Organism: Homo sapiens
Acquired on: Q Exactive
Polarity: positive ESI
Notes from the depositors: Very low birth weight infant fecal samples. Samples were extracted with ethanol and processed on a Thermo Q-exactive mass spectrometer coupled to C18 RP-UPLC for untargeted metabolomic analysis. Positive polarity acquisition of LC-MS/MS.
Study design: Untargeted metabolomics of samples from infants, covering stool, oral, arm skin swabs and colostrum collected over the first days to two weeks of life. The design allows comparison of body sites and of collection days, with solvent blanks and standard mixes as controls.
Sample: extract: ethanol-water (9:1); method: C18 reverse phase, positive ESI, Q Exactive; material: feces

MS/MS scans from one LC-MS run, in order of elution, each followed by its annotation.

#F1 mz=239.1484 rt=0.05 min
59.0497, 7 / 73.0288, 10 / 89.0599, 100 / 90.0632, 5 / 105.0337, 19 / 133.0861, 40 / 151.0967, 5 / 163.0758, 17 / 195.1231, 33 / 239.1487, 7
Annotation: The ion is C10H23O6+. Class: Organooxygen compounds. Possibly formed in the source. (p = 1.00).
Peak assignments: 239.1487 precursor | 195.1231 C8H19O5+ loss of C2H4O | 151.0967 C6H15O4+ loss of C4H8O2 | 133.0861 C6H13O3+ | 105.0337 C7H5O+ | 89.0599 C4H9O2+ | 73.0288 C3H5O2+ | 59.0497 C3H7O+

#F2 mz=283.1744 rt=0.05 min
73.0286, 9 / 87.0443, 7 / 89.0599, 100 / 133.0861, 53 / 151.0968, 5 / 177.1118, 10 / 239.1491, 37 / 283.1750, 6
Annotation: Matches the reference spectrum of Hexaethylene glycol. Formula C12H26O7, ion [M+H]+, structure C(COCCOCCO)OCCOCCOCCO. Compound class: Organic oxygen compounds / Organooxygen compounds.
Peak assignments: 283.1750 precursor | 239.1491 C10H23O6+ loss of C2H4O | 177.1118 C8H17O4+ from *CCOCCOCCOCCO | 151.0968 C6H15O4+ from *OCCOCCOCCO | 133.0861 C6H13O3+ from *CCOCCOCCO | 89.0599 C4H9O2+ from *CCOCCO | 87.0443 C4H7O2+

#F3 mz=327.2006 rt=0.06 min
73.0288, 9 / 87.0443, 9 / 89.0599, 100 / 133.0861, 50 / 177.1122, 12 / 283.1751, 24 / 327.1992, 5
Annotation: The ion is C14H31O8+. Class: Organooxygen compounds. (p = 1.00).
Peak assignments: 327.1992 precursor | 283.1751 C12H27O7+ loss of C2H4O | 177.1122 C8H17O4+ | 133.0861 C6H13O3+ | 89.0599 C4H9O2+ | 87.0443 C4H7O2+ | 73.0288 C3H5O2+

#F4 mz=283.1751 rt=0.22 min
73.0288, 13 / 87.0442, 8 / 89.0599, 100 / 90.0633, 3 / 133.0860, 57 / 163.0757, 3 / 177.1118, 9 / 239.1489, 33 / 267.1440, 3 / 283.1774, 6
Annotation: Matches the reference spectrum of Hexaethylene glycol. Formula C12H26O7, ion [M+H]+, structure O(CCO)CCOCCOCCOCCOCCO. Class: Organic oxygen compounds > Organooxygen compounds.
Peak assignments: 283.1774 precursor | 239.1489 C10H23O6+ loss of C2H4O | 177.1118 C8H17O4+ from *CCOCCOCCOCCO | 133.0860 C6H13O3+ from *CCOCCOCCO | 89.0599 C4H9O2+ from *CCOCCO | 87.0442 C4H7O2+

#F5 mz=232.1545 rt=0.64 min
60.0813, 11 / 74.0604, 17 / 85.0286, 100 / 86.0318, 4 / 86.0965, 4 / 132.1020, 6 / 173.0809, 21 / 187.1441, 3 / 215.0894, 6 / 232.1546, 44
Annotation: C11H21NO4, seen as [M+H]+: CAR 4:0. Class: acylcarnitine.
Peak assignments: 232.1546 precursor | 173.0809 C8H13O4+ loss of C3H9N | 85.0286 C4H5O2+ | 60.0813 C3H10N+

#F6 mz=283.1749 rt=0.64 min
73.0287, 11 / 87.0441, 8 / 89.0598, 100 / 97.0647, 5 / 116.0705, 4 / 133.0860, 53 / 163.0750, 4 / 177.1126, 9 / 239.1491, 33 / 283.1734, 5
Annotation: C12H26O7, [M+H]+: Hexaethylene glycol or an isomer (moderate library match). OCCOCCOCCOCCOCCOCCO. Class: Organic oxygen compounds / Organooxygen compounds.
Peak assignments: 283.1734 precursor | 239.1491 C10H23O6+ loss of C2H4O | 177.1126 C8H17O4+ | 133.0860 C6H13O3+ | 89.0598 C4H9O2+ | 87.0441 C4H7O2+

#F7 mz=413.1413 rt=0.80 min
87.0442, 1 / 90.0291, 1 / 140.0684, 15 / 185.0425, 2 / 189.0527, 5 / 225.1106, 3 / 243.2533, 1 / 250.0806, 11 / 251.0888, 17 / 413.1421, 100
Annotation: Likely formula C17H26O10 ([M+Na]+, ion C17H26NaO10+). (p = 0.97).
Ranked candidates for C17H26O10 [M+Na]+: COc1cc(CC(O)CO)cc(OC)c1OC1OC(CO)C(O)C(O)C1O: 0.48 | something else: 0.52
Peak assignments: 413.1421 precursor | 251.0888 C11H16NaO5+ | 250.0806 C11H15NaO5+• | 225.1106 C10H18NaO4+ | 189.0527 C9H10NaO3+ | 185.0425 C6H10NaO5+ | 87.0442 C4H7O2+

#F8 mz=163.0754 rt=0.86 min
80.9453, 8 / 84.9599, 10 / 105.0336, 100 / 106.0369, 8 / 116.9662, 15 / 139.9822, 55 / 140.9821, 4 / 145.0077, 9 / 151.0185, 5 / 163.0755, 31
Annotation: The ion is C10H11O2+. Possibly formed in the source. (p = 1.00).
Peak assignments: 163.0755 precursor | 105.0336 C7H5O+ loss of C3H6O

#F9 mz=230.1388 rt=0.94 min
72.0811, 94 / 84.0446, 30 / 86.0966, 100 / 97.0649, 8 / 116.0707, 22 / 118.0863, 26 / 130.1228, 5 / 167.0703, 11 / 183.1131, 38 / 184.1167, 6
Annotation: Likely formula C11H19NO4 ([M+H]+, ion C11H20NO4+). Class: Carboxylic acids and derivatives. (p = 0.93).
Ranked candidates for C11H19NO4 [M+H]+: 3-methyl-2-(5-oxohexanoylamino)butanoic acid, CC(=O)CCCC(=O)NC(C(=O)O)C(C)C: 0.11 | something else: 0.89
Peak assignments: 167.0703 C9H11O3+ loss of C2H9NO | 130.1228 C7H16NO+ | 118.0863 C5H12NO2+ | 116.0707 C5H10NO2+ | 97.0649 C6H9O+ | 86.0966 C5H12N+ | 84.0446 C4H6NO+ | 72.0811 C4H10N+

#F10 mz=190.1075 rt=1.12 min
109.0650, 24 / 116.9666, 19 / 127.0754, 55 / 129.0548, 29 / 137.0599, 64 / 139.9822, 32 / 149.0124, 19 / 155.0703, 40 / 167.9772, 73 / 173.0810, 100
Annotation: Likely formula C8H12O4 ([M+NH4]+, ion C8H16NO4+). (p = 0.96).
Peak assignments: 173.0810 C8H13O4+ loss of NH3 | 155.0703 C8H11O3+ loss of H2O + NH3 | 137.0599 C8H9O2+ loss of 2 H2O + NH3 | 129.0548 C6H9O3+ loss of C2H7NO | 127.0754 C7H11O2+ loss of CH5NO2 | 109.0650 C7H9O+ loss of CH7NO3

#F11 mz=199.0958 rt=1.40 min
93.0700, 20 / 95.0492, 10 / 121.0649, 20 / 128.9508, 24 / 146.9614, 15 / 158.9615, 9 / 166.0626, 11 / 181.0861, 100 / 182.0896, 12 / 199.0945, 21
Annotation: Likely formula C10H14O4 ([M+H]+, ion C10H15O4+). (p = 0.91).
Peak assignments: 199.0945 precursor | 181.0861 C10H13O3+ loss of H2O | 166.0626 C9H10O3+• | 121.0649 C8H9O+ loss of C2H6O3 | 95.0492 C6H7O+ | 93.0700 C7H9+

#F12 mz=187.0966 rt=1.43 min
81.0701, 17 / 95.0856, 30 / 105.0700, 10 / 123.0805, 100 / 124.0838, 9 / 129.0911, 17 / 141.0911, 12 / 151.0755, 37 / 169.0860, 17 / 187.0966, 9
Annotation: The ion is C9H15O4+. (p = 1.00).
Peak assignments: 187.0966 precursor | 169.0860 C9H13O3+ loss of H2O | 151.0755 C9H11O2+ loss of 2 H2O | 141.0911 C8H13O2+ loss of CH2O2 | 129.0911 C7H13O2+ loss of C2H2O2 | 123.0805 C8H11O+ loss of CH2O2 + H2O | 105.0700 C8H9+ loss of CH6O4 | 95.0856 C7H11+ loss of C2H4O4 | 81.0701 C6H9+

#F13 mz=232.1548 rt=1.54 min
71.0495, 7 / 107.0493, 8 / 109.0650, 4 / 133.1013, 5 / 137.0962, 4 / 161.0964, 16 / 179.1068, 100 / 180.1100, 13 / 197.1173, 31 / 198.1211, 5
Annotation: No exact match. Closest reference: a known compound, CC(C)(O)C1CC=C(CCO)C(O)C1 ([M+NH4]+ 218.1751), shifted by +13.9793 (+O -H2). 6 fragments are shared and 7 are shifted. That gives C11H18O4 ([M+NH4]+). The formula is firmer than the structure.
Peak assignments: 197.1173 C11H17O3+ loss of H2O + NH3 | 179.1068 C11H15O2+ loss of 2 H2O + NH3 | 161.0964 C11H13O+ loss of H9NO3 | 137.0962 C9H13O+ loss of C2H9NO3 | 109.0650 C7H9O+ | 107.0493 C7H7O+

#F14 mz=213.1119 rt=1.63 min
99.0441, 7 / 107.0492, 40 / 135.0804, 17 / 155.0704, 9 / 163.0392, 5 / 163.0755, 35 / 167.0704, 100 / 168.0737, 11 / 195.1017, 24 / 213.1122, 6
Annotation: The ion is C11H17O4+. Class: Phenols. (p = 1.00).
Peak assignments: 213.1122 precursor | 195.1017 C11H15O3+ loss of H2O | 167.0704 C9H11O3+ loss of C2H6O | 163.0755 C10H11O2+ loss of CH6O2 | 155.0704 C8H11O3+ loss of C3H6O | 135.0804 C9H11O+ loss of C2H6O3 | 107.0492 C7H7O+ | 99.0441 C5H7O2+

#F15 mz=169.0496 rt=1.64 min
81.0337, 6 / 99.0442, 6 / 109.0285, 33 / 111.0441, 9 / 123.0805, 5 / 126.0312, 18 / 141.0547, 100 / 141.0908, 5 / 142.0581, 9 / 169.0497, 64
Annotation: Likely formula C8H8O4 ([M+H]+, ion C8H9O4+). (p = 0.83).
Ranked candidates for C8H8O4 [M+H]+: 2,6-Dimethoxyquinone, COC1=CC(=O)C=C(OC)C1=O: 0.30 | 2,5-Dimethoxy-1,4-benzoquinone, COC1=CC(=O)C(OC)=CC1=O: 0.17 | 4,5-dimethoxycyclohexa-3,5-diene-1,2-dione, COC1=CC(=O)C(=O)C=C1OC: 0.09 | 3,5-dimethoxycyclohexa-3,5-diene-1,2-dione, COC1=CC(=O)C(=O)C(OC)=C1: 0.05 | something else: 0.39
Peak assignments: 169.0497 precursor | 141.0547 C7H9O3+ loss of CO | 126.0312 C6H6O3+• | 111.0441 C6H7O2+ loss of C2H2O2 | 109.0285 C6H5O2+ loss of C2H4O2 | 99.0442 C5H7O2+ loss of C3H2O2 | 81.0337 C5H5O+ loss of C3H4O3

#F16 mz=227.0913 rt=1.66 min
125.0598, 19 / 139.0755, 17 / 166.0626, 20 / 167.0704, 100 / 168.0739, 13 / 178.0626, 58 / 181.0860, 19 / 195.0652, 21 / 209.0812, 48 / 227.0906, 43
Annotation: The ion is C11H15O5+. (p = 1.00).
Peak assignments: 227.0906 precursor | 209.0812 C11H13O4+ loss of H2O | 195.0652 C10H11O4+ loss of CH4O | 181.0860 C10H13O3+ loss of CH2O2 | 178.0626 C10H10O3+• | 167.0704 C9H11O3+ loss of C2H4O2 | 166.0626 C9H10O3+• | 139.0755 C8H11O2+ loss of C3H4O3 | 125.0598 C7H9O2+

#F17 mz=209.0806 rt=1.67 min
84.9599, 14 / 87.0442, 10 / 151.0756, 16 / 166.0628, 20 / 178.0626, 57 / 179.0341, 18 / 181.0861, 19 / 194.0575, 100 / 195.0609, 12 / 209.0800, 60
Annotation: Tentative composition C11H13O4+. (p = 0.88).
Peak assignments: 209.0800 precursor | 194.0575 C10H10O4+• | 181.0861 C10H13O3+ loss of CO | 179.0341 C9H7O4+ loss of C2H6 | 178.0626 C10H10O3+• | 166.0628 C9H10O3+• | 151.0756 C9H11O2+ loss of C2H2O2 | 87.0442 C4H7O2+

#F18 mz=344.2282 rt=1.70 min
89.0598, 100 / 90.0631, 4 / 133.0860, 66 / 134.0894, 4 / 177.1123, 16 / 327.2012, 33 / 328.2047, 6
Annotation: heptaethylene glycol, OCCOCCOCCOCCOCCOCCOCCO; C14H30O8, [M+NH4]+. No standard was run. Class: Organooxygen compounds. (p = 0.96).
Ranked candidates for C14H30O8 [M+NH4]+: heptaethylene glycol, OCCOCCOCCOCCOCCOCCOCCO: 0.96 | something else: 0.04
Peak assignments: 327.2012 C14H31O8+ loss of NH3 | 177.1123 C8H17O4+ from *CCOCCOCCOCCO | 133.0860 C6H13O3+ from *CCOCCOCCO | 89.0598 C4H9O2+ from *CCOCCO

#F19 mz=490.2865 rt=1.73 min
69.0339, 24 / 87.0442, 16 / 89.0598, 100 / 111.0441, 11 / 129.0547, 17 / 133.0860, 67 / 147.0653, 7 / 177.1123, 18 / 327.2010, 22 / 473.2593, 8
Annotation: Likely formula C20H40O12 ([M+NH4]+, ion C20H44NO12+). Class: Organooxygen compounds. (p = 0.98).
Peak assignments: 473.2593 C20H41O12+ loss of NH3 | 327.2010 C14H31O8+ | 177.1123 C8H17O4+ | 147.0653 C6H11O4+ | 133.0860 C6H13O3+ | 129.0547 C6H9O3+ | 111.0441 C6H7O2+ | 89.0598 C4H9O2+ | 87.0442 C4H7O2+ | 69.0339 C4H5O+

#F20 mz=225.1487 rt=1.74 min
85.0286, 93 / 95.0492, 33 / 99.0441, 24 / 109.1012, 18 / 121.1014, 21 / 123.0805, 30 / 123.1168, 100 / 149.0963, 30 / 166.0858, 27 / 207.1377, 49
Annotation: The ion is C13H21O3+. (p = 1.00).
Peak assignments: 207.1377 C13H19O2+ loss of H2O | 149.0963 C10H13O+ loss of C3H8O2 | 123.1168 C9H15+ | 123.0805 C8H11O+ | 121.1014 C9H13+ | 109.1012 C8H13+ | 99.0441 C5H7O2+ | 95.0492 C6H7O+ | 85.0286 C4H5O2+

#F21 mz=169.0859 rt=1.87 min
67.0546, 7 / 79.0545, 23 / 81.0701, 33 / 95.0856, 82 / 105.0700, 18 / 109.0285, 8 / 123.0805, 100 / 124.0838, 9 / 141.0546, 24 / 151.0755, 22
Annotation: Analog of Terrein (CCCC1CC(=O)C(=O)C1=O); mass difference +14.0157, +CH2. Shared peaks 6, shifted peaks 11. That gives C9H12O3 ([M+H]+). Likely change: one more CH2 (methylated form or homolog). Treat the relationship as a lead only.
Peak assignments: 151.0755 C9H11O2+ loss of H2O | 123.0805 C8H11O+ loss of CH2O2 | 109.0285 C6H5O2+ loss of C3H8O | 105.0700 C8H9+ loss of CH2O2 + H2O | 95.0856 C7H11+ loss of C2H2O3 | 81.0701 C6H9+ loss of C3H4O3 | 79.0545 C6H7+ loss of C3H6O3 | 67.0546 C5H7+

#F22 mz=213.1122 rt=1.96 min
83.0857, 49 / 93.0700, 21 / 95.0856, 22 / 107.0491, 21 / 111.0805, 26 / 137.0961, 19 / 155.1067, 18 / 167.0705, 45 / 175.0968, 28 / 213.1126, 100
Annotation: The ion is C11H17O4+. (p = 1.00).
Peak assignments: 213.1126 precursor | 175.0968 C8H15O4+ loss of C3H2 | 167.0705 C9H11O3+ loss of C2H6O | 155.1067 C9H15O2+ loss of C2H2O2 | 137.0961 C9H13O+ loss of C2H4O3 | 111.0805 C7H11O+ | 107.0491 C7H7O+ | 95.0856 C7H11+ | 93.0700 C7H9+ | 83.0857 C6H11+

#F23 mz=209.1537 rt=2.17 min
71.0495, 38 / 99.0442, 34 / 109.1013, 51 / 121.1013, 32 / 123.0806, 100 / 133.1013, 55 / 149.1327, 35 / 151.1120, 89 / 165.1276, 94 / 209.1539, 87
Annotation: The ion is C13H21O2+. (p = 1.00).
Peak assignments: 209.1539 precursor | 165.1276 C11H17O+ loss of C2H4O | 151.1120 C10H15O+ loss of C3H6O | 149.1327 C11H17+ loss of C2H4O2 | 133.1013 C10H13+ loss of C3H8O2 | 123.0806 C8H11O+ loss of C5H10O | 121.1013 C9H13+ loss of C4H8O2 | 109.1013 C8H13+ | 99.0442 C5H7O2+ | 71.0495 C4H7O+

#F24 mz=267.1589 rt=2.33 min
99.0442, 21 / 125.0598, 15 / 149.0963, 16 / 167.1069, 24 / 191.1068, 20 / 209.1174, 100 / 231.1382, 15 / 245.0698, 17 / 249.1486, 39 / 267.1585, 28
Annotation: The ion is C15H23O4+. (p = 1.00).
Peak assignments: 267.1585 precursor | 249.1486 C15H21O3+ loss of H2O | 231.1382 C15H19O2+ loss of 2 H2O | 209.1174 C12H17O3+ loss of C3H6O | 191.1068 C12H15O2+ loss of C3H8O2 | 167.1069 C10H15O2+ | 149.0963 C10H13O+ | 125.0598 C7H9O2+ | 99.0442 C5H7O2+

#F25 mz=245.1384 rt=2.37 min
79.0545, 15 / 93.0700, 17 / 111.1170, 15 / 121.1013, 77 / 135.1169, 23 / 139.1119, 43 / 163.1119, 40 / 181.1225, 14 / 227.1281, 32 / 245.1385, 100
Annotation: Likely formula C12H20O5 ([M+H]+, ion C12H21O5+). (p = 0.94).
Ranked candidates for C12H20O5 [M+H]+: Pandangolide 1a, CC1CCCCCC(O)C(=O)C(O)CC(=O)O1: 0.09 | 6-[5-(carboxymethyl)oxolan-2-yl]hexanoic acid, O=C(O)CCCCCC1CCC(CC(=O)O)O1: 0.05 | O=C(O)CCCCCCCC1OC(=O)CC1O: 0.03 | something else: 0.83
Peak assignments: 245.1385 precursor | 227.1281 C12H19O4+ loss of H2O | 181.1225 C11H17O2+ loss of CH2O2 + H2O | 163.1119 C11H15O+ loss of CH6O4 | 139.1119 C9H15O+ | 135.1169 C10H15+ | 121.1013 C9H13+ | 111.1170 C8H15+ | 93.0700 C7H9+ | 79.0545 C6H7+

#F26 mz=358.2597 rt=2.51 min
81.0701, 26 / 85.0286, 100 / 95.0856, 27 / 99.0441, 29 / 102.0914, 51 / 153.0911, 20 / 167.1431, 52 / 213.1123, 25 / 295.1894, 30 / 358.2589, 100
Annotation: Level 3: CAR 12:1;O | C19H35NO5 | [M+H]+.
Peak assignments: 358.2589 precursor | 295.1894 C17H27O4+ loss of C2H9NO | 213.1123 C11H17O4+ | 167.1431 C11H19O+ | 153.0911 C9H13O2+ | 102.0914 C5H12NO+ | 99.0441 C5H7O2+ | 95.0856 C7H11+ | 85.0286 C4H5O2+ | 81.0701 C6H9+

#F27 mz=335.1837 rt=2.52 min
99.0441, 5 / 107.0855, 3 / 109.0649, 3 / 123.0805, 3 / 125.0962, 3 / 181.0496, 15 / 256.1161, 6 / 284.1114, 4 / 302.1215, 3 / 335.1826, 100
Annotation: Likely formula C17H28O5 ([M+Na]+, ion C17H28NaO5+). (p = 0.97).
Peak assignments: 335.1826 precursor | 181.0496 C9H9O4+ | 125.0962 C8H13O+ | 123.0805 C8H11O+ | 109.0649 C7H9O+ | 107.0855 C8H11+ | 99.0441 C5H7O2+

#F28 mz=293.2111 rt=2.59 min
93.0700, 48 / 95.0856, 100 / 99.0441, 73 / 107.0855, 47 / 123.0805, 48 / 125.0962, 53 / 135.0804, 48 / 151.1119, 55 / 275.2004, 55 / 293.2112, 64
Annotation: The ion is C18H29O3+. (p = 1.00).
Peak assignments: 293.2112 precursor | 275.2004 C18H27O2+ loss of H2O | 151.1119 C10H15O+ | 135.0804 C9H11O+ | 125.0962 C8H13O+ | 123.0805 C8H11O+ | 107.0855 C8H11+ | 99.0441 C5H7O2+ | 95.0856 C7H11+ | 93.0700 C7H9+

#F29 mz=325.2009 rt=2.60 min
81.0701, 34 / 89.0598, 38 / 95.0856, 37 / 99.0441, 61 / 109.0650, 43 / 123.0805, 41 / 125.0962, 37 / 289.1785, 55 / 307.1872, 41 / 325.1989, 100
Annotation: The ion is C18H29O5+. (p = 1.00).
Peak assignments: 325.1989 precursor | 289.1785 C18H25O3+ loss of 2 H2O | 125.0962 C8H13O+ | 123.0805 C8H11O+ | 109.0650 C7H9O+ | 99.0441 C5H7O2+ | 95.0856 C7H11+ | 81.0701 C6H9+

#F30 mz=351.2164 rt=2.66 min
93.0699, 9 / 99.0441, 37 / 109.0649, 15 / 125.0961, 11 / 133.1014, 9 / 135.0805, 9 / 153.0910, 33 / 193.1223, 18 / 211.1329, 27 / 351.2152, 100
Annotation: The ion is C20H31O5+. (p = 1.00).
Peak assignments: 351.2152 precursor | 211.1329 C12H19O3+ | 193.1223 C12H17O2+ | 153.0910 C9H13O2+ | 135.0805 C9H11O+ | 133.1014 C10H13+ | 125.0961 C8H13O+ | 109.0649 C7H9O+ | 99.0441 C5H7O2+ | 93.0699 C7H9+
